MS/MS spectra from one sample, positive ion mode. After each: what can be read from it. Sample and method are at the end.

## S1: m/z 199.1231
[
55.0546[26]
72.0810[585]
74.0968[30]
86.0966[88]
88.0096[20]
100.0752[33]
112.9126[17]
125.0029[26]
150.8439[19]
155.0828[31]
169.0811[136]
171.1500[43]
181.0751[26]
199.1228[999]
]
Ion formula C13H15N2+; adduct and structure open. (p = 0.94). RT = 2.6 min.
Fragment ions: m/z 199.1228 C13H15N2+ (precursor); m/z 72.0810 C4H10N+; m/z 55.0546 C4H7+

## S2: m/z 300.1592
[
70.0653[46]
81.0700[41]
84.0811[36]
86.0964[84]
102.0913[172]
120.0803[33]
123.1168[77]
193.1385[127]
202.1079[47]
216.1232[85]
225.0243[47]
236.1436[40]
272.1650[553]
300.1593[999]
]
Tentative composition C18H22NO3+. (p = 0.83). RT = 2.8 min.
Candidates for C18H21NO3 [M+H]+, with the chance of each: pyridinestrone acid, CC12CCC3c4ccc(C(=O)O)nc4CCC3C1CCC2=O (0.15); other (0.85)
Fragment ions: m/z 300.1593 C18H22NO3+ (precursor); m/z 272.1650 C17H22NO2+ loss of CO; m/z 236.1436 C17H18N+ loss of CH2O2 + H2O; m/z 123.1168 C9H15+; m/z 120.0803 C8H10N+; m/z 102.0913 C5H12NO+; m/z 86.0964 C5H12N+; m/z 84.0811 C5H10N+; m/z 81.0700 C6H9+; m/z 70.0653 C4H8N+

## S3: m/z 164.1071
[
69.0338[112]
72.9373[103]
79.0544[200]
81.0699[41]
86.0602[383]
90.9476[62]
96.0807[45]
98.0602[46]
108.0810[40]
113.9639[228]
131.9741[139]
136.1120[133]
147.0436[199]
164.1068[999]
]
Ion formula C10H14NO+; adduct and structure open. (p = 0.99). RT = 2.6 min.
Fragment ions: m/z 164.1068 C10H14NO+ (precursor); m/z 136.1120 C9H14N+ loss of CO; m/z 108.0810 C7H10N+ loss of C3H4O; m/z 98.0602 C5H8NO+ loss of C5H6; m/z 96.0807 C6H10N+ loss of C4H4O; m/z 86.0602 C4H8NO+ loss of C6H6; m/z 81.0699 C6H9+ loss of C4H5NO; m/z 79.0544 C6H7+ loss of C4H7NO; m/z 69.0338 C4H5O+ loss of C6H9N

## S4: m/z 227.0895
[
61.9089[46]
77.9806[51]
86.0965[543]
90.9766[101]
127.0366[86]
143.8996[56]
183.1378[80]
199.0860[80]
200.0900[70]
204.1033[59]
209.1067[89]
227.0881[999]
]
Unassigned. RT = 2.8 min

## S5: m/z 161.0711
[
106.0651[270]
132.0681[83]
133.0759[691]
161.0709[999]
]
C9H9N2O+; most likely C9H8N2O as [M+H]+. No structure assigned. (p = 1.00). RT = 2.9 min.
Candidates for C9H8N2O [M+H]+, with the chance of each: N-(1H-indol-3-yl)formamide, O=CNc1c[nH]c2ccccc12 (0.20); 4-(1,3-oxazol-5-yl)aniline, Nc1ccc(-c2cnco2)cc1 (0.04); other (0.76)
Fragment ions: m/z 161.0709 C9H9N2O+ (precursor); m/z 133.0759 C8H9N2+ loss of CO; m/z 132.0681 C8H8N2+•; m/z 106.0651 C7H8N+ loss of C2HNO

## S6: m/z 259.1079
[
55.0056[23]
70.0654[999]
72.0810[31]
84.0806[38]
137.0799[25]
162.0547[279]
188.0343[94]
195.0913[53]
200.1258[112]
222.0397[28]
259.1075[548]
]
C14H15N2O3+; most likely C14H14N2O3 as [M+H]+. No structure assigned. (p = 0.96). RT = 2.6 min.
Candidates for C14H14N2O3 [M+H]+, with the chance of each: N-(2-oxochromen-6-yl)pyrrolidine-2-carboxamide, O=C(Nc1ccc2oc(=O)ccc2c1)C1CCCN1 (0.47); other (0.53)
Fragment ions: m/z 259.1075 C14H15N2O3+ (precursor); m/z 195.0913 C13H11N2+ loss of CH2O2 + H2O; m/z 188.0343 C10H6NO3+ loss of C4H9N; m/z 162.0547 C9H8NO2+ loss of C5H7NO; m/z 70.0654 C4H8N+

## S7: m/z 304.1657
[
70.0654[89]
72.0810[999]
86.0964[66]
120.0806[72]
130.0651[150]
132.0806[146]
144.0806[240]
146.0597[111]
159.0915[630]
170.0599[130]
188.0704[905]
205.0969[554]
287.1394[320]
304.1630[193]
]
C16H21N3O3, [M+H]+: Val-trp or an isomer (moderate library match). CC(C)C(N)C(=O)NC(Cc1c[nH]c2ccccc12)C(=O)O. Compound class: Organic acids and derivatives > Carboxylic acids and derivatives. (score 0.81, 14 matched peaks). RT = 2.4 min.
Fragment ions: m/z 304.1630 C16H22N3O3+ (precursor); m/z 287.1394 C16H19N2O3+ loss of NH3; m/z 205.0969 C11H13N2O2+ loss of C5H9NO; m/z 188.0704 C11H10NO2+; m/z 170.0599 C11H8NO+; m/z 159.0915 C10H11N2+; m/z 146.0597 C9H8NO+; m/z 144.0806 C10H10N+; m/z 132.0806 C9H10N+; m/z 130.0651 C9H8N+; m/z 120.0806 C8H10N+; m/z 86.0964 C5H12N+; m/z 72.0810 C4H10N+; m/z 70.0654 C4H8N+

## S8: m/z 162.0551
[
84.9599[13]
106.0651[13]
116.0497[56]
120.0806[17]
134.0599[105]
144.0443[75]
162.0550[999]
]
C9H8NO2+; most likely C9H7NO2 as [M+H]+. No structure assigned. (p = 0.96). RT = 2.8 min.
Candidates for C9H7NO2 [M+H]+, with the chance of each: 3-hydroxy-1H-quinolin-2-one, O=c1[nH]c2ccccc2cc1O (0.21); quinoline-2,6-diol, Oc1ccc2nc(O)ccc2c1 (0.04); 2,8-Quinolinediol, O=c1ccc2cccc(O)c2[nH]1 (0.03); other (0.72)
Fragment ions: m/z 162.0550 C9H8NO2+ (precursor); m/z 144.0443 C9H6NO+ loss of H2O; m/z 134.0599 C8H8NO+ loss of CO; m/z 116.0497 C8H6N+ loss of CH2O2; m/z 106.0651 C7H8N+ loss of C2O2

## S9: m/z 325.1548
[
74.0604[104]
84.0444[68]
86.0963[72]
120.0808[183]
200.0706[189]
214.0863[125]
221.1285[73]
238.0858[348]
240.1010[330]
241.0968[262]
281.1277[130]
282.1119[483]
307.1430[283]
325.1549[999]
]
Ion formula C19H21N2O3+; adduct and structure open. (p = 1.00). RT = 2.4 min.
Fragment ions: m/z 325.1549 C19H21N2O3+ (precursor); m/z 307.1430 C19H19N2O2+ loss of H2O; m/z 282.1119 C17H16NO3+ loss of C2H5N; m/z 281.1277 C17H17N2O2+ loss of C2H4O; m/z 241.0968 C14H13N2O2+ loss of C5H8O; m/z 240.1010 C15H14NO2+ loss of C4H7NO; m/z 238.0858 C15H12NO2+ loss of C4H9NO; m/z 221.1285 C12H17N2O2+; m/z 214.0863 C13H12NO2+; m/z 200.0706 C12H10NO2+; m/z 120.0808 C8H10N+; m/z 86.0963 C5H12N+; m/z 84.0444 C4H6NO+; m/z 74.0604 C3H8NO+

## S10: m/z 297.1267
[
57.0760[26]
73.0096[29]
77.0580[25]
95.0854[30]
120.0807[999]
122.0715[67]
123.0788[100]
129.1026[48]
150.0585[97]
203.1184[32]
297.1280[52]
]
H-Phe-Met-OH, CSCCC(NC(=O)C(N)Cc1ccccc1)C(=O)O or a close isomer (C14H20N2O3S, [M+H]+). Likely class: Carboxylic acids and derivatives. (p = 0.91). RT = 2.2 min.
Candidates for C14H20N2O3S [M+H]+, with the chance of each: H-Phe-Met-OH, CSCCC(NC(=O)C(N)Cc1ccccc1)C(=O)O (0.91); other (0.09)
Fragment ions: m/z 297.1280 C14H21N2O3S+ (precursor); m/z 150.0585 C5H12NO2S+; m/z 129.1026 C6H13N2O+; m/z 120.0807 C8H10N+

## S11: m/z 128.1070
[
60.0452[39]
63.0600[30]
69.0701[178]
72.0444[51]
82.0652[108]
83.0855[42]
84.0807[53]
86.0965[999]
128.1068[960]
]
Ion formula C7H14NO+; adduct and structure open. (p = 1.00). RT = 2.2 min.
Candidates, with the chance of each: 3-Amino-5-methylhexanoic acid, CC(C)CC(N)CC(=O)O as [M+H-H2O]+ (0.24); 4-butylazetidin-2-one, CCCCC1CC(=O)N1 as [M+H]+ (0.05); 3-Amino-4-methylhexanoic acid, CCC(C)C(N)CC(=O)O as [M+H-H2O]+ (0.04); 4-(2-methylpropyl)azetidin-2-one, CC(C)CC1CC(=O)N1 as [M+H]+ (0.03); other (0.64)
Fragment ions: m/z 128.1068 C7H14NO+ (precursor); m/z 86.0965 C5H12N+ loss of C2H2O; m/z 84.0807 C5H10N+ loss of C2H4O; m/z 83.0855 C6H11+ loss of CH3NO; m/z 82.0652 C5H8N+ loss of C2H6O; m/z 72.0444 C3H6NO+ loss of C4H8; m/z 69.0701 C5H9+ loss of C2H5NO

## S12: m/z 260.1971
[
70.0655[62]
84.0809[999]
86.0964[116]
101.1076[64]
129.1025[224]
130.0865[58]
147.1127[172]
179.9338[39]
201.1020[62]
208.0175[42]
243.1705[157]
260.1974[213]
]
C12H25N3O3, seen as [M+H]+. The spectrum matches H-Lys-Leu-OH, CC(C)CC(NC(=O)C(N)CCCCN)C(=O)O (MSI level 2). The isomer Lysyl-Isoleucine (CCC(C)C(NC(=O)C(N)CCCCN)C(=O)O) fits about as well. Belongs to Organic acids and derivatives / Carboxylic acids and derivatives. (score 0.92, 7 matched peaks). RT = 2.3 min.
Fragment ions: m/z 260.1974 C12H26N3O3+ (precursor); m/z 243.1705 C12H23N2O3+ loss of NH3; m/z 147.1127 C6H15N2O2+; m/z 130.0865 C6H12NO2+; m/z 129.1025 C6H13N2O+; m/z 101.1076 C5H13N2+; m/z 86.0964 C5H12N+; m/z 84.0809 C5H10N+

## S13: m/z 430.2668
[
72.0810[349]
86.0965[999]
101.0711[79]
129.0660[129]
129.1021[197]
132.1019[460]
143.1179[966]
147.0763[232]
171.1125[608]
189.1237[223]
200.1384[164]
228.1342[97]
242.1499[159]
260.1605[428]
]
C19H36N5O6+; most likely C19H35N5O6 as [M+H]+. No structure assigned. Likely class: Carboxylic acids and derivatives. (p = 0.92). RT = 2.5 min.
Fragment ions: m/z 260.1605 C11H22N3O4+; m/z 242.1499 C11H20N3O3+; m/z 228.1342 C10H18N3O3+; m/z 200.1384 C9H18N3O2+; m/z 189.1237 C8H17N2O3+; m/z 171.1125 C8H15N2O2+; m/z 147.0763 C5H11N2O3+; m/z 143.1179 C7H15N2O+; m/z 132.1019 C6H14NO2+; m/z 129.1021 C6H13N2O+; m/z 129.0660 C5H9N2O2+; m/z 101.0711 C4H9N2O+; m/z 86.0965 C5H12N+; m/z 72.0810 C4H10N+

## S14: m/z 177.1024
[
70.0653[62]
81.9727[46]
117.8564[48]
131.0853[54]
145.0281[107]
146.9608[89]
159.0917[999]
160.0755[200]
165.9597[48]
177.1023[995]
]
Ion formula C10H13N2O+; adduct and structure open. (p = 1.00). RT = 2.2 min.
Fragment ions: m/z 177.1023 C10H13N2O+ (precursor); m/z 160.0755 C10H10NO+ loss of NH3; m/z 159.0917 C10H11N2+ loss of H2O; m/z 70.0653 C4H8N+

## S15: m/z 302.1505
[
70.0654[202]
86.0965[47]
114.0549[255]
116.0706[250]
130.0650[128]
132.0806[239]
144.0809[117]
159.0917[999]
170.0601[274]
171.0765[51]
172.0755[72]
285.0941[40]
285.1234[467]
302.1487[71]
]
C16H19N3O3, [M+H]+: trp-pro or an isomer (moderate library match). NC(Cc1c[nH]c2ccccc12)C(=O)N1CCCC1C(=O)O. Compound class: Organic acids and derivatives > Carboxylic acids and derivatives. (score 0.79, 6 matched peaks). RT = 2.5 min.
Fragment ions: m/z 302.1487 C16H20N3O3+ (precursor); m/z 285.1234 C16H17N2O3+ loss of NH3; m/z 170.0601 C11H8NO+; m/z 159.0917 C10H11N2+; m/z 144.0809 C10H10N+; m/z 132.0806 C9H10N+

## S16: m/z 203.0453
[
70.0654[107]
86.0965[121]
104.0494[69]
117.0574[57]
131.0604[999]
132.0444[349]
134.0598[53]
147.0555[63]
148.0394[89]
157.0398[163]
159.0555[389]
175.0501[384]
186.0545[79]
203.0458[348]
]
Ion formula C10H7N2O3+; adduct and structure open. (p = 1.00). RT = 2.8 min.
Candidates for C10H6N2O3 [M+H]+, with the chance of each: 1,5-dihydro-[1,3]oxazino[5,4-b]indole-2,4-dione, O=c1[nH]c2c([nH]c3ccccc32)c(=O)o1 (0.18); other (0.82)
Fragment ions: m/z 203.0458 C10H7N2O3+ (precursor); m/z 175.0501 C9H7N2O2+ loss of CO; m/z 159.0555 C9H7N2O+ loss of CO2; m/z 157.0398 C9H5N2O+ loss of CH2O2; m/z 148.0394 C8H6NO2+ loss of C2HNO; m/z 147.0555 C8H7N2O+ loss of C2O2; m/z 132.0444 C8H6NO+ loss of C2HNO2; m/z 131.0604 C8H7N2+ loss of C2O3; m/z 104.0494 C7H6N+ loss of C3HNO3

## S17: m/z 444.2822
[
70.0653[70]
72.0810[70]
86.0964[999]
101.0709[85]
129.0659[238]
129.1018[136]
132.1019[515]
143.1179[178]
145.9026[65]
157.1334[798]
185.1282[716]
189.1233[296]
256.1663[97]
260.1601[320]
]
C20H38N5O6+; most likely C20H37N5O6 as [M+H]+. No structure assigned. Likely class: Polypeptides. (p = 0.94). RT = 2.9 min.
Fragment ions: m/z 260.1601 C11H22N3O4+; m/z 256.1663 C12H22N3O3+; m/z 189.1233 C8H17N2O3+; m/z 185.1282 C9H17N2O2+; m/z 157.1334 C8H17N2O+; m/z 143.1179 C7H15N2O+; m/z 132.1019 C6H14NO2+; m/z 129.1018 C6H13N2O+; m/z 129.0659 C5H9N2O2+; m/z 101.0709 C4H9N2O+; m/z 86.0964 C5H12N+; m/z 72.0810 C4H10N+; m/z 70.0653 C4H8N+

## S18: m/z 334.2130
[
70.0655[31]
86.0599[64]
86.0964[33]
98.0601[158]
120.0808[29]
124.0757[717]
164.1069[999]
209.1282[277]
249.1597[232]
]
C18H28N3O3+; most likely C18H27N3O3 as [M+H]+. No structure assigned. (p = 0.92). RT = 2.8 min.
Candidates for C18H27N3O3 [M+H]+, with the chance of each: O=C1CCCN1C=CCC(CCN1CCCC1=O)N1CCCC1=O (in silico) (0.07); O=C1CCCN1C1CC(N2CCCC2=O)CC(N2CCCC2=O)C1 (in silico) (0.03); other (0.90)
Fragment ions: m/z 249.1597 C14H21N2O2+ loss of C4H7NO; m/z 209.1282 C11H17N2O2+; m/z 164.1069 C10H14NO+; m/z 124.0757 C7H10NO+; m/z 98.0601 C5H8NO+; m/z 86.0599 C4H8NO+

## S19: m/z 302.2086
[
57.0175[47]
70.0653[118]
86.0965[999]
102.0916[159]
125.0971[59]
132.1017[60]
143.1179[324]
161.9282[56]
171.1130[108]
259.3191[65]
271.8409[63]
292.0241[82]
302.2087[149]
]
C14H28N3O4+; most likely C14H27N3O4 as [M+H]+. No structure assigned. (p = 0.94). RT = 2.7 min.
Candidates for C14H27N3O4 [M+H]+, with the chance of each: Gly-Ile-Ile, CCC(C)C(NC(=O)C(NC(=O)CN)C(C)CC)C(=O)O (0.17); Gly-Leu-Ile, CCC(C)C(NC(=O)C(CC(C)C)NC(=O)CN)C(=O)O (0.05); Gly-Ile-Leu, CCC(C)C(NC(=O)CN)C(=O)NC(CC(C)C)C(=O)O (0.04); other (0.74)
Fragment ions: m/z 302.2087 C14H28N3O4+ (precursor); m/z 171.1130 C8H15N2O2+; m/z 143.1179 C7H15N2O+; m/z 132.1017 C6H14NO2+; m/z 125.0971 C8H13O+; m/z 102.0916 C5H12NO+; m/z 86.0965 C5H12N+; m/z 70.0653 C4H8N+

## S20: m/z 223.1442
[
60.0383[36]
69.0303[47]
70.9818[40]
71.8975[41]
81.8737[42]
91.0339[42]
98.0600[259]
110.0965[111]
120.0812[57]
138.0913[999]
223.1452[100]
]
Ion formula C12H19N2O2+; adduct and structure open. (p = 0.99). RT = 2.4 min.
Fragment ions: m/z 223.1452 C12H19N2O2+ (precursor); m/z 138.0913 C8H12NO+ loss of C4H7NO; m/z 120.0812 C8H10N+; m/z 110.0965 C7H12N+; m/z 98.0600 C5H8NO+

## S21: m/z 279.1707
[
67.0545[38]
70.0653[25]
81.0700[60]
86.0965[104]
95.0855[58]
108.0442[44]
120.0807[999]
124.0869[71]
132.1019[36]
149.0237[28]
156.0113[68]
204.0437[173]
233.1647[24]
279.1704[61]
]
C15H23N2O3+; most likely C15H22N2O3 as [M+H]+. No structure assigned. Likely class: Carboxylic acids and derivatives. (p = 0.96). RT = 2.5 min.
Candidates for C15H22N2O3 [M+H]+, with the chance of each: H-Phe-Leu-OH, CC(C)CC(NC(=O)C(N)Cc1ccccc1)C(=O)O (0.06); Phenylalanylisoleucine, CCC(C)C(NC(=O)C(N)Cc1ccccc1)C(=O)O (0.04); other (0.90)
Fragment ions: m/z 279.1704 C15H23N2O3+ (precursor); m/z 120.0807 C8H10N+; m/z 108.0442 C6H6NO+; m/z 95.0855 C7H11+; m/z 86.0965 C5H12N+; m/z 81.0700 C6H9+

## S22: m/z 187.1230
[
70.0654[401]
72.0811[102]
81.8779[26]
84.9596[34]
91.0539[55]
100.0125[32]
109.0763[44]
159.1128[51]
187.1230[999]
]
Ion formula C12H15N2+; adduct and structure open. (p = 0.99). RT = 2.5 min.
Fragment ions: m/z 187.1230 C12H15N2+ (precursor); m/z 109.0763 C6H9N2+ loss of C6H6; m/z 91.0539 C7H7+ loss of C5H8N2; m/z 72.0811 C4H10N+; m/z 70.0654 C4H8N+

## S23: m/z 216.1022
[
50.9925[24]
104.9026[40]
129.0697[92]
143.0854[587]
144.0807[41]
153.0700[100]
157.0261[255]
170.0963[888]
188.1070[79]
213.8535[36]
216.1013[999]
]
C13H14NO2+; most likely C13H13NO2 as [M+H]+. No structure assigned. (p = 0.83). RT = 2.5 min.
Fragment ions: m/z 216.1013 C13H14NO2+ (precursor); m/z 188.1070 C12H14NO+ loss of CO; m/z 170.0963 C12H12N+ loss of CH2O2; m/z 153.0700 C12H9+ loss of CH5NO2; m/z 144.0807 C10H10N+ loss of C3H4O2; m/z 143.0854 C11H11+ loss of C2H3NO2; m/z 129.0697 C10H9+ loss of C3H5NO2

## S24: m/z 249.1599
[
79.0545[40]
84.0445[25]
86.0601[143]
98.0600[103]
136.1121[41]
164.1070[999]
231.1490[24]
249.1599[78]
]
C14H21N2O2+; most likely C14H20N2O2 as [M+H]+. No structure assigned. (p = 0.84). RT = 2.6 min.
Fragment ions: m/z 249.1599 C14H21N2O2+ (precursor); m/z 164.1070 C10H14NO+ loss of C4H7NO; m/z 136.1121 C9H14N+; m/z 98.0600 C5H8NO+; m/z 86.0601 C4H8NO+

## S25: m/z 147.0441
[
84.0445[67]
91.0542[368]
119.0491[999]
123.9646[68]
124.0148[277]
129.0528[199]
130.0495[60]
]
Ion formula C9H7O2+; adduct and structure open. (p = 1.00). RT = 2.7 min.
Fragment ions: m/z 119.0491 C8H7O+ loss of CO; m/z 91.0542 C7H7+ loss of C2O2

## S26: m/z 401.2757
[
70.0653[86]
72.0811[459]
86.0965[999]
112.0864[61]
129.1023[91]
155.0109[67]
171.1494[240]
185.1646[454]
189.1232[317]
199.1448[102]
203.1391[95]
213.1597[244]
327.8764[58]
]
C19H37N4O5+; most likely C19H36N4O5 as [M+H]+. No structure assigned. Likely class: Polypeptides. (p = 0.97). RT = 2.7 min.
Fragment ions: m/z 213.1597 C11H21N2O2+; m/z 203.1391 C9H19N2O3+; m/z 199.1448 C10H19N2O2+; m/z 189.1232 C8H17N2O3+; m/z 185.1646 C10H21N2O+; m/z 171.1494 C9H19N2O+; m/z 129.1023 C6H13N2O+; m/z 112.0864 C5H10N3+; m/z 86.0965 C5H12N+; m/z 72.0811 C4H10N+; m/z 70.0653 C4H8N+

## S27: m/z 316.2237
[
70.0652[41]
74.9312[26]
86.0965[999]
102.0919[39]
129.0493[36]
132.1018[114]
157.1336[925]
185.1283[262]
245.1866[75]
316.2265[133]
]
C15H30N3O4+; most likely C15H29N3O4 as [M+H]+. No structure assigned. (p = 0.99). RT = 2.8 min.
Candidates for C15H29N3O4 [M+H]+, with the chance of each: Ala-Ile-Ile, CCC(C)C(NC(=O)C(NC(=O)C(C)N)C(C)CC)C(=O)O (0.08); Ala-Ile-Leu, CCC(C)C(NC(=O)C(C)N)C(=O)NC(CC(C)C)C(=O)O (0.06); Ala-Leu-Ile, CCC(C)C(NC(=O)C(CC(C)C)NC(=O)C(C)N)C(=O)O (0.05); Ala-Leu-Leu, CC(C)CC(NC(=O)C(CC(C)C)NC(=O)C(C)N)C(=O)O (0.03); other (0.78)
Fragment ions: m/z 316.2265 C15H30N3O4+ (precursor); m/z 245.1866 C12H25N2O3+ loss of C3H5NO; m/z 185.1283 C9H17N2O2+; m/z 157.1336 C8H17N2O+; m/z 132.1018 C6H14NO2+; m/z 86.0965 C5H12N+; m/z 70.0652 C4H8N+

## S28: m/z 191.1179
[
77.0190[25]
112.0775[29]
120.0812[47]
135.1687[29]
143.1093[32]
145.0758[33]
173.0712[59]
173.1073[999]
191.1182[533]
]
C11H15N2O+; most likely C11H14N2O as [M+H]+. No structure assigned. (p = 0.92). RT = 2.6 min.
Fragment ions: m/z 191.1182 C11H15N2O+ (precursor); m/z 173.1073 C11H13N2+ loss of H2O; m/z 120.0812 C8H10N+ loss of C3H5NO

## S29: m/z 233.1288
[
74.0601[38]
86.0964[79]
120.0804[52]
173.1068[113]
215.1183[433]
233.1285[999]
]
C13H17N2O2+; most likely C13H16N2O2 as [M+H]+. No structure assigned. (p = 0.88). RT = 2.6 min.
Fragment ions: m/z 233.1285 C13H17N2O2+ (precursor); m/z 215.1183 C13H15N2O+ loss of H2O; m/z 173.1068 C11H13N2+ loss of C2H4O2; m/z 120.0804 C8H10N+; m/z 86.0964 C5H12N+; m/z 74.0601 C3H8NO+

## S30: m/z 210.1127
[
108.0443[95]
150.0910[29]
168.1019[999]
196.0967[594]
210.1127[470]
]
C11H16NO3+; most likely C11H15NO3 as [M+H]+. No structure assigned. Likely class: Pyridines and derivatives. (p = 0.99). RT = 2.8 min.
Fragment ions: m/z 210.1127 C11H16NO3+ (precursor); m/z 196.0967 C10H14NO3+ loss of CH2; m/z 168.1019 C9H14NO2+ loss of C2H2O; m/z 108.0443 C6H6NO+

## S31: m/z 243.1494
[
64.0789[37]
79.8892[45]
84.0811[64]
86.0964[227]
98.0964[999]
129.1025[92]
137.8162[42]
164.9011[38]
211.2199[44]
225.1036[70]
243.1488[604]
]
C15H19N2O+; most likely C15H18N2O as [M+H]+. No structure assigned. (p = 0.91). RT = 2.8 min.
Fragment ions: m/z 243.1488 C15H19N2O+ (precursor); m/z 129.1025 C6H13N2O+; m/z 98.0964 C6H12N+; m/z 86.0964 C5H12N+; m/z 84.0811 C5H10N+

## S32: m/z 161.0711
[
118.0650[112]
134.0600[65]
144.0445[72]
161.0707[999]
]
C9H9N2O+; most likely C9H8N2O as [M+H]+. No structure assigned. (p = 0.94). RT = 2.3 min.
Candidates for C9H8N2O [M+H]+, with the chance of each: 1H-indole-5-carboxamide, NC(=O)c1ccc2[nH]ccc2c1 (0.47); 3-(4-methyl-3-pyridinyl)prop-2-ynamide, Cc1ccncc1C#CC(N)=O (0.10); 1H-cyclopenta[b]pyridine-5-carboxamide, NC(=O)c1ccc2[nH]cccc1-2 (0.05); other (0.38)
Fragment ions: m/z 161.0707 C9H9N2O+ (precursor); m/z 144.0445 C9H6NO+ loss of NH3; m/z 134.0600 C8H8NO+ loss of HCN; m/z 118.0650 C8H8N+ loss of HNCO

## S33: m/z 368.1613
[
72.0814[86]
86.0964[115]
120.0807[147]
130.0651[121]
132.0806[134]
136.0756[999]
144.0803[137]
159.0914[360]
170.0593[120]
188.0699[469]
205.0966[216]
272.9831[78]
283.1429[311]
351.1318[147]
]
C20H22N3O4+; most likely C20H21N3O4 as [M+H]+. No structure assigned. Likely class: Carboxylic acids and derivatives. (p = 0.97). RT = 2.6 min.
Candidates for C20H21N3O4 [M+H]+, with the chance of each: YW dipeptide, NC(Cc1ccc(O)cc1)C(=O)NC(Cc1c[nH]c2ccccc12)C(=O)O (0.50); Tryptophyltyrosine, NC(Cc1c[nH]c2ccccc12)C(=O)NC(Cc1ccc(O)cc1)C(=O)O (0.09); NC(Cc1ccc(O)cc1)C(=O)OC(=O)C(N)Cc1c[nH]c2ccccc12 (0.07); NC(Cc1ccc(OC(=O)C(N)Cc2c[nH]c3ccccc23)cc1)C(=O)O (0.03); other (0.31)
Fragment ions: m/z 205.0966 C11H13N2O2+; m/z 188.0699 C11H10NO2+; m/z 170.0593 C11H8NO+; m/z 159.0914 C10H11N2+; m/z 144.0803 C10H10N+; m/z 136.0756 C8H10NO+; m/z 132.0806 C9H10N+; m/z 130.0651 C9H8N+; m/z 120.0807 C8H10N+; m/z 86.0964 C5H12N+; m/z 72.0814 C4H10N+

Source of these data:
Source given for the study: environmental samples
Acquired on: Q Exactive
Preparation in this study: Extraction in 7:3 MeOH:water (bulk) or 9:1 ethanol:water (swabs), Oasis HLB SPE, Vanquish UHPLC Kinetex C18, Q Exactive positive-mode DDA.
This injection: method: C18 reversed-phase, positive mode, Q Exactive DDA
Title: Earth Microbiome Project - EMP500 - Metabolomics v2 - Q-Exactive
